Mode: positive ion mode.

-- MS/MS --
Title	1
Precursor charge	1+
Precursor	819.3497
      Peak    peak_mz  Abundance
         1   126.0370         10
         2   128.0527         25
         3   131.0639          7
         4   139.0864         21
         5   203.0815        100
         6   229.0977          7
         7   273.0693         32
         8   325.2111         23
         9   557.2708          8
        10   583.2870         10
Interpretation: Unassigned. tR 8.2 min.

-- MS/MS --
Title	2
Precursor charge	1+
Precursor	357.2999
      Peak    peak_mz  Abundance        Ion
         1    69.0702         51    C5H9+
         2    81.0700         62    C6H9+
         3    83.0856         50   C6H11+
         4    95.0855         70   C7H11+
         5    97.1011         44   C7H13+
         6   109.1011         44   C8H13+
         7   121.1011        100   C9H13+
         8   135.1167         81  C10H15+
         9   247.2418         74  C18H31+
        10   265.2523         54 C18H33O+
Interpretation: [M+H]+ of MG 18:1, C21H40O4. tR 8.4 min.

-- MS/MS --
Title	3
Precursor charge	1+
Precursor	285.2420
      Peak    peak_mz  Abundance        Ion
         1    57.0339         21   C3H5O+
         2    57.0703         60    C4H9+
         3    67.0546         10    C5H7+
         4    69.0702         17    C5H9+
         5    71.0858         50   C5H11+
         6    81.0700         19    C6H9+
         7    85.1012         31   C6H13+
         8    95.0855         34   C7H11+
         9   109.1011         17   C8H13+
        10   285.2428        100 precursor
Interpretation: Lipid MG 14:0 (C17H34O4, [M+H-H2O]+), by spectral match. tR 8.1 min.

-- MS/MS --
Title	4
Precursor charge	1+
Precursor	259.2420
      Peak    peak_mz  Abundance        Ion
         1    69.0702         26    C5H9+
         2    95.0855         34   C7H11+
         3   109.1011         37   C8H13+
         4   121.1011         25   C9H13+
         5   135.1167         75  C10H15+
         6   149.1327         70  C11H17+
         7   177.1638         73  C13H21+
         8   189.1639         54  C14H21+
         9   203.1797         24  C15H23+
        10   259.2415        100 precursor
Interpretation: Ion formula C19H31+; adduct and structure open. tR 8.6 min.

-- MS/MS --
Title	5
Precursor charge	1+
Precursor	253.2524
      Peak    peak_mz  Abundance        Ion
         1    57.0703         23    C4H9+
         2    69.0702         23    C5H9+
         3    71.0858        100   C5H11+
         4    81.0700         42    C6H9+
         5    83.0856         35   C6H11+
         6    95.0855         50   C7H11+
         7    97.1011         28   C7H13+
         8    99.0804         79  C6H11O+
         9   109.1011         34   C8H13+
        10   253.2523         22 precursor
Interpretation: Ion formula C17H33O+; adduct and structure open. tR 7.8 min.

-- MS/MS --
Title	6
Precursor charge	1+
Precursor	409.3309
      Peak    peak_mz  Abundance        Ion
         1    57.0703         16    C4H9+
         2    67.0546         19    C5H7+
         3    69.0702         34    C5H9+
         4    71.0858        100   C5H11+
         5    81.0700         36    C6H9+
         6    83.0856         25   C6H11+
         7    95.0855         37   C7H11+
         8    97.1011         24   C7H13+
         9    99.0804         69  C6H11O+
        10   409.3337         44 precursor
Interpretation: Ion formula C25H45O4+; adduct and structure open. Likely class: Glycerolipids. tR 8.2 min.

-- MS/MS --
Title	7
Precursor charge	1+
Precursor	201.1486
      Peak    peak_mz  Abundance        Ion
         1    57.0340         28   C3H5O+
         2    57.0703        100    C4H9+
         3    67.0546         10    C5H7+
         4    89.0598         13
         5   103.0753          5 C5H11O2+
         6   109.1012         16   C8H13+
         7   127.1117         32  C8H15O+
         8   145.1223         16 C8H17O2+
         9   201.1482         39 precursor
Interpretation: Ion formula C11H21O3+; adduct and structure open. tR 8.1 min.

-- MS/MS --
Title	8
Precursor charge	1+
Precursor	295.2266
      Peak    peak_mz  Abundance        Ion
         1    57.0703         67    C4H9+
         2    67.0546         49    C5H7+
         3    69.0702         61    C5H9+
         4    71.0858         66   C5H11+
         5    81.0700        100    C6H9+
         6    83.0856         54   C6H11+
         7    95.0855         73   C7H11+
         8   121.1011         50   C9H13+
         9   277.2159         78 C18H29O2+
        10   295.2265         78 precursor
Interpretation: Ion formula C18H31O3+; adduct and structure open. tR 8.1 min.

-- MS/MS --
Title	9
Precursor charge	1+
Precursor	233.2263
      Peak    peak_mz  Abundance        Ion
         1    67.0545         25    C5H7+
         2    79.0545         17    C6H7+
         3    81.0700         34    C6H9+
         4    93.0699         38    C7H9+
         5    95.0855         40   C7H11+
         6   107.0855         34   C8H11+
         7   121.1011         82   C9H13+
         8   135.1167         66  C10H15+
         9   149.1327         25  C11H17+
        10   233.2263        100 precursor
Interpretation: Ion formula C17H29+; adduct and structure open. tR 8.2 min.

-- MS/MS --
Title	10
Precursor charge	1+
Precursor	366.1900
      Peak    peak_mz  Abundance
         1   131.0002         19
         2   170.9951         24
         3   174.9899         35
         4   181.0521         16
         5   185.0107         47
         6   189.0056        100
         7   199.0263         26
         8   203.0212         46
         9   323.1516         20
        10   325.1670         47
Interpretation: No confident match or formula. tR 8.5 min.

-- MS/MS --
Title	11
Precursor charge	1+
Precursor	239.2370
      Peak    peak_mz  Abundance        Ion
         1    57.0703        100    C4H9+
         2    67.0546         26    C5H7+
         3    69.0702         20    C5H9+
         4    71.0858         70   C5H11+
         5    81.0700         38    C6H9+
         6    83.0856         26   C6H11+
         7    85.1012         37   C6H13+
         8    95.0855         60   C7H11+
         9    97.1012         12   C7H13+
        10   109.1012         23   C8H13+
Interpretation: Ion formula C16H31O+; adduct and structure open. Likely class: Fatty Acyls. tR 8.2 min.

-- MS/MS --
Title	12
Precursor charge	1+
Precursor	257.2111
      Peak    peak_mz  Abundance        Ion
         1    57.0340         27   C3H5O+
         2    57.0703         72    C4H9+
         3    67.0545         16    C5H7+
         4    71.0858         45   C5H11+
         5    81.0700         24    C6H9+
         6    83.0856         21   C6H11+
         7    85.1012         28   C6H13+
         8    95.0855         46   C7H11+
         9   109.1012         33   C8H13+
        10   257.2091        100 precursor
Interpretation: C15H30O4, seen as [M+H-H2O]+: MG 12:0. The spectrum gives chain length, not branching or attachment site. Belongs to monoacylglycerol. tR 7.9 min.

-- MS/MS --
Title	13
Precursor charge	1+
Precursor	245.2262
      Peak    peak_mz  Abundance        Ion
         1    81.0700         18    C6H9+
         2    95.0854         21   C7H11+
         3   119.0855         16   C9H11+
         4   121.1011         22   C9H13+
         5   133.1010         27  C10H13+
         6   147.1167         23  C11H15+
         7   161.1324         25  C12H17+
         8   163.1480         17  C12H19+
         9   175.1480         21  C13H19+
        10   245.2261        100 precursor
Interpretation: Formula only (level 4): ion C18H29+; adduct uncertain. tR 7.8 min.

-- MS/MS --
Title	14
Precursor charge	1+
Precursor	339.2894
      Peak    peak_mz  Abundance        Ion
         1    55.0547         24    C4H7+
         2    67.0546         25    C5H7+
         3    69.0702         54    C5H9+
         4    81.0700         39    C6H9+
         5    83.0856         51   C6H11+
         6    95.0855         47   C7H11+
         7    97.1011         40   C7H13+
         8   109.1012         25   C8H13+
         9   121.1011         25   C9H13+
        10   339.2893        100 precursor
Interpretation: Ion C21H39O3+, likely [M+H-H2O]+ of C21H40O4; structure open. Likely class: Glycerolipids. tR 8.5 min.

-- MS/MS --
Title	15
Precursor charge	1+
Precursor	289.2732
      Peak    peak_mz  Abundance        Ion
         1    57.0703        100    C4H9+
         2    71.0858        100   C5H11+
         3    85.1012         53   C6H13+
         4    89.0597         28
         5   107.0704         29 C4H11O3+
         6   214.9213          5
Interpretation: Ion C17H37O3+, likely [M+H]+ of C17H36O3; structure open. Likely class: Organooxygen compounds. tR 7.9 min.
Chance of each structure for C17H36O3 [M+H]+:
- 2-(2-tridecoxyethoxy)ethanol, CCCCCCCCCCCCCOCCOCCO 0.27
- none of these 0.73

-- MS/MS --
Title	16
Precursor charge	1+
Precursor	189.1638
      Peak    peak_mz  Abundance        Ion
         1    95.0856         16   C7H11+
         2   105.0699         21    C8H9+
         3   107.0856         15   C8H11+
         4   119.0855         25   C9H11+
         5   133.1012         42  C10H13+
         6   147.1166         26  C11H15+
         7   148.0869         19
         8   149.0231         13
         9   172.0874         15
        10   189.1636        100 precursor
Interpretation: Ion formula C14H21+; adduct and structure open. tR 8.4 min.
Chance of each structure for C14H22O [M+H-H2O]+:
- C=C(C)C1CCC2(C)CCC(O)C=C2C1 0.07
- CC1(O)CCC2C=CCC3C(C21)C3(C)C (in silico) 0.03
- CC1=CC2(C=CC(C)O2)C(C(C)C)CC1 0.03
- none of these 0.87

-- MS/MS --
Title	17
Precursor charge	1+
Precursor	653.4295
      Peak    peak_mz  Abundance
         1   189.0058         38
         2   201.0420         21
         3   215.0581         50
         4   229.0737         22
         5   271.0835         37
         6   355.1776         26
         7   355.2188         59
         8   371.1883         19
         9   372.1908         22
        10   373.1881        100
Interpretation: No annotation. tR 7.9 min.

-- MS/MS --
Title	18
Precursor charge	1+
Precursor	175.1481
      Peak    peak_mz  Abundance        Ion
         1    81.0700         14    C6H9+
         2    91.0542         13    C7H7+
         3    93.0698         13    C7H9+
         4    95.0854         10   C7H11+
         5   105.0699         19    C8H9+
         6   119.0855         31   C9H11+
         7   133.1011         38  C10H13+
         8   147.1167         21  C11H15+
         9   151.9406          8
        10   175.1480        100 precursor
Interpretation: Ion formula C13H19+; adduct and structure open. tR 7.8 min.
Chance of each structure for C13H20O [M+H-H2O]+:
- 2,5,5-trimethyl-1,3,6,7-tetrahydronaphthalen-2-ol, CC1(O)CC=C2C(=CCCC2(C)C)C1 0.12
- CC1=CC2=CC(O)CC(C)(C)C2CC1 (in silico) 0.03
- none of these 0.85

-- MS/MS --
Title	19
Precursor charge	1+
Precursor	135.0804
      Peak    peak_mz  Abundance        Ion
         1    53.0391         10    C4H5+
         2    67.0545          5    C5H7+
         3    79.0544         10    C6H7+
         4    91.0542          5    C7H7+
         5    93.0699         16    C7H9+
         6    95.0491         39   C6H7O+
         7   107.0491        100   C7H7O+
         8   107.0855         14   C8H11+
         9   109.0760          4
        10   135.0805         61 precursor
Interpretation: Ion formula C9H11O+; adduct and structure open. Likely class: Phenol ethers. tR 8.1 min.

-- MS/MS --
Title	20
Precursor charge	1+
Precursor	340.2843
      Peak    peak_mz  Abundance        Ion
         1    60.0448         33  C2H6NO+
         2    69.0702         17    C5H9+
         3    81.0700         11    C6H9+
         4    83.0856         16   C6H11+
         5    95.0855         12   C7H11+
         6    97.1011         12   C7H13+
         7   109.1011          8   C8H13+
         8   280.2631         12 C18H34NO+
         9   298.2735         21 C18H36NO2+
        10   340.2847        100 precursor
Interpretation: Ion C20H38NO3+, likely [M+H]+ of C20H37NO3; structure open. Likely class: Fatty Acyls. tR 7.9 min.

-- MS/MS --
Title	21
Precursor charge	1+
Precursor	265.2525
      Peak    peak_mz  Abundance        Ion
         1    69.0701         59    C5H9+
         2    81.0700         59    C6H9+
         3    83.0856         54   C6H11+
         4    95.0855         66   C7H11+
         5    97.1011         52   C7H13+
         6   109.1011         39   C8H13+
         7   121.1011         75   C9H13+
         8   135.1167         62  C10H15+
         9   247.2417         49  C18H31+
        10   265.2522        100 precursor
Interpretation: Ion formula C18H33O+; adduct and structure open. Likely class: Fatty Acyls. tR 8.4 min.

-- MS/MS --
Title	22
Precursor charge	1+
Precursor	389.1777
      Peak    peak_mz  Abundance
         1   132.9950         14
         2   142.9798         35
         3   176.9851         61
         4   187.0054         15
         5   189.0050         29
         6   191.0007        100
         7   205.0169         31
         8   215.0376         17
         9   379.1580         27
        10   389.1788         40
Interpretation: No annotation. tR 8.5 min.

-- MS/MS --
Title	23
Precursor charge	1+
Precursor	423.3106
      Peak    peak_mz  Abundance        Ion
         1    67.0545         22    C5H7+
         2    71.0494        100   C4H7O+
         3    71.0858         57   C5H11+
         4    81.0700         36    C6H9+
         5    95.0855         40   C7H11+
         6    99.0804         65  C6H11O+
         7   147.1168         38  C11H15+
         8   191.1066         94 C12H15O2+
         9   279.2315         23 C18H31O2+
        10   423.3114         72 precursor
Interpretation: Tentative composition C25H43O5+. tR 8.2 min.

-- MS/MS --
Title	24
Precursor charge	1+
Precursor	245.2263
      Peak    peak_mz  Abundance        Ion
         1    81.0700         16    C6H9+
         2    95.0855         20   C7H11+
         3   119.0855         21   C9H11+
         4   121.1011         20   C9H13+
         5   133.1011         29  C10H13+
         6   147.1167         24  C11H15+
         7   161.1324         27  C12H17+
         8   163.1480         15  C12H19+
         9   175.1481         20  C13H19+
        10   245.2261        100 precursor
Interpretation: Formula only (level 4): ion C18H29+; adduct uncertain. tR 8.4 min.

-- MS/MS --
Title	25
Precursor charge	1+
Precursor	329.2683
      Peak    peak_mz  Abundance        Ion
         1    69.0702         42    C5H9+
         2    81.0700         66    C6H9+
         3    83.0856         50   C6H11+
         4    95.0855         52   C7H11+
         5   107.0855         40   C8H11+
         6   121.1011        100   C9H13+
         7   135.1167         79  C10H15+
         8   149.1325         39  C11H17+
         9   219.2107         90  C16H27+
        10   237.2212         50 C16H29O+
Interpretation: Ion C19H37O4+, likely [M+H]+ of C19H36O4; structure open. tR 8.0 min.

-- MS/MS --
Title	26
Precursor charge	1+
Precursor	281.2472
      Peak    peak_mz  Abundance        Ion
         1    55.0547         34    C4H7+
         2    67.0545         48    C5H7+
         3    69.0701         82    C5H9+
         4    71.0858         89   C5H11+
         5    81.0700         84    C6H9+
         6    83.0856         86   C6H11+
         7    95.0854        100   C7H11+
         8    97.1011         72   C7H13+
         9    99.0803         57  C6H11O+
        10   109.1011         60   C8H13+
Interpretation: Ion formula C18H33O2+; adduct and structure open. Likely class: Fatty Acyls. tR 7.8 min.
Chance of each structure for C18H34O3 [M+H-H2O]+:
- 10-Oxooctadecanoic acid, CCCCCCCCC(=O)CCCCCCCCC(=O)O 0.30
- FA 18:1+1O, CCCCCCCCC1OC1CCCCCCCC(=O)O 0.03
- none of these 0.67

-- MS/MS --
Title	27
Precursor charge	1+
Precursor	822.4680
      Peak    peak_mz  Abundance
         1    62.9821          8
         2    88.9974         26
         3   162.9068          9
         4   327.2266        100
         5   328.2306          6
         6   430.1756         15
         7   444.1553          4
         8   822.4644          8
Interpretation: No annotation. tR 8.5 min.

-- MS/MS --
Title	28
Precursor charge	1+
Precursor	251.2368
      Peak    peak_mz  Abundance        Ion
         1    67.0545         50    C5H7+
         2    69.0702         64    C5H9+
         3    81.0700         75    C6H9+
         4    83.0856         58   C6H11+
         5    95.0855        100   C7H11+
         6    97.1012         57   C7H13+
         7   121.1012         64   C9H13+
         8   135.1168         64  C10H15+
         9   233.2263         55  C17H29+
        10   251.2366         86 precursor
Interpretation: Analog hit: FA 18:1 | [M+H-H2O]+ | delta -14.0157 | -CH2. That gives C17H31O+. tR 8.1 min.

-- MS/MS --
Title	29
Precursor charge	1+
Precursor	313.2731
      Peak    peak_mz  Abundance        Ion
         1    57.0339         20   C3H5O+
         2    57.0703         62    C4H9+
         3    69.0702         13    C5H9+
         4    71.0858         49   C5H11+
         5    81.0700         24    C6H9+
         6    83.0856         18   C6H11+
         7    85.1012         33   C6H13+
         8    95.0855         31   C7H11+
         9   109.1012         18   C8H13+
        10   313.2732        100 precursor
Interpretation: Ion formula C19H37O3+; adduct and structure open. Likely class: Glycerolipids. tR 8.6 min.

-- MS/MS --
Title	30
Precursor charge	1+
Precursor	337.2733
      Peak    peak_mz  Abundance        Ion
         1    55.0547         20    C4H7+
         2    57.0340         20   C3H5O+
         3    67.0546         47    C5H7+
         4    69.0702         33    C5H9+
         5    81.0700         71    C6H9+
         6    83.0856         29   C6H11+
         7    95.0855         71   C7H11+
         8   109.1012         42   C8H13+
         9   123.1167         20   C9H15+
        10   337.2733        100 precursor
Interpretation: Ion formula C21H37O3+; adduct and structure open. tR 8.0 min.

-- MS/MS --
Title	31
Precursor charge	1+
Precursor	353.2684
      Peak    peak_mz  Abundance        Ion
         1    67.0546         46    C5H7+
         2    81.0700         74    C6H9+
         3    93.0699         42    C7H9+
         4    95.0855         69   C7H11+
         5   107.0855         36   C8H11+
         6   109.1012         45   C8H13+
         7   121.1012         55   C9H13+
         8   135.1167         40  C10H15+
         9   243.2106         43  C18H27+
        10   261.2210        100 C18H29O+
Interpretation: [M+H]+ of MG 18:3, C21H36O4. tR 7.9 min.

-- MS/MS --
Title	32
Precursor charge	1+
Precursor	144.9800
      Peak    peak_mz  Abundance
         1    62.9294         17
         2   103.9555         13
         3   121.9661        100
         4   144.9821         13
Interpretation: Not annotated. tR 8.5 min.

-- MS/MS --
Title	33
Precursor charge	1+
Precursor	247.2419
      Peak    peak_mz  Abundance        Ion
         1    67.0545         26    C5H7+
         2    79.0543         21    C6H7+
         3    81.0700         33    C6H9+
         4    93.0699         34    C7H9+
         5    95.0855         38   C7H11+
         6   107.0855         35   C8H11+
         7   121.1011         95   C9H13+
         8   135.1167         68  C10H15+
         9   149.1324         30  C11H17+
        10   247.2418        100 precursor
Interpretation: Ion formula C18H31+; adduct and structure open. tR 8.4 min.

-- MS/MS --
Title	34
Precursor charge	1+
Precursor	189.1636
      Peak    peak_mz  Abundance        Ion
         1    81.0700         10    C6H9+
         2    95.0854         14   C7H11+
         3   105.0699         20    C8H9+
         4   107.0856         17   C8H11+
         5   119.0855         21   C9H11+
         6   133.1011         37  C10H13+
         7   147.1167         28  C11H15+
         8   149.0229         11
         9   161.1323         10  C12H17+
        10   189.1635        100 precursor
Interpretation: Ion formula C14H21+; adduct and structure open. tR 7.9 min.
Chance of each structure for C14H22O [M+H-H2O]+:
- C=C(C)C1CCC2(C)CCC(O)C=C2C1 0.04
- CC1=CC2(C=CC(C)O2)C(C(C)C)CC1 0.03
- 7,7-dimethyl-6-methylidenetricyclo[6.2.1.01,5]undecan-3-ol, C=C1C2CC(O)CC23CCC(C3)C1(C)C 0.03
- none of these 0.90

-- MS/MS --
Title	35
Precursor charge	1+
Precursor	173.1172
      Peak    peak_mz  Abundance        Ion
         1    57.0340         48   C3H5O+
         2    71.0858        100   C5H11+
         3    89.0597         10  C4H9O2+
         4    90.9033          6
         5    99.0804         81  C6H11O+
         6   117.0910         37 C6H13O2+
         7   131.0854         10
         8   131.9297          6
         9   149.9405         17
        10   173.1173         49 precursor
Interpretation: Ion formula C9H17O3+; adduct and structure open. tR 8.2 min.
Chance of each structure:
- [(2R)-2,3-dihydroxypropyl] hexanoate, CCCCCC(=O)OCC(O)CO as [M+H-H2O]+ 0.28
- oxiran-2-ylmethyl hexanoate, CCCCCC(=O)OCC1CO1 as [M+H]+ 0.07
- none of these 0.65

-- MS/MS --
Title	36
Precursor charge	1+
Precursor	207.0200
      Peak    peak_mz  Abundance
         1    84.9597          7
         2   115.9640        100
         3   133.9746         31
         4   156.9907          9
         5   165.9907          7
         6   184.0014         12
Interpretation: Not annotated. tR 8.6 min.

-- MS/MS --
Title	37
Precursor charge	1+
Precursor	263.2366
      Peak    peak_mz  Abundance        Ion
         1    67.0545         38    C5H7+
         2    81.0700         68    C6H9+
         3    95.0855         74   C7H11+
         4   107.0854         21   C8H11+
         5   109.1011         47   C8H13+
         6   121.1011         26   C9H13+
         7   123.1167         26   C9H15+
         8   133.1011         27  C10H13+
         9   245.2262         61  C18H29+
        10   263.2366        100 precursor
Interpretation: Ion formula C18H31O+; adduct and structure open. tR 7.9 min.

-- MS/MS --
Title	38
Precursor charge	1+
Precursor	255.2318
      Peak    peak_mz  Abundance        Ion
         1    57.0703         79    C4H9+
         2    69.0702         97    C5H9+
         3    71.0858         66   C5H11+
         4    81.0700         69    C6H9+
         5    83.0856        100   C6H11+
         6    95.0855         66   C7H11+
         7    97.1012         64   C7H13+
         8   135.1168         54  C10H15+
         9   149.1324         57
        10   219.2108         71  C16H27+
Interpretation: Ion formula C16H31O2+; adduct and structure open. tR 8.3 min.

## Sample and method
Source given for the study: food fermentation metagenome
Acquired on: Q Exactive
Preparation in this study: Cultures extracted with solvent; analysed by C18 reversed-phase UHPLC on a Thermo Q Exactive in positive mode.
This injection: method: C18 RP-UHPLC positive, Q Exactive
Title: cheese cultures - Jan 2018
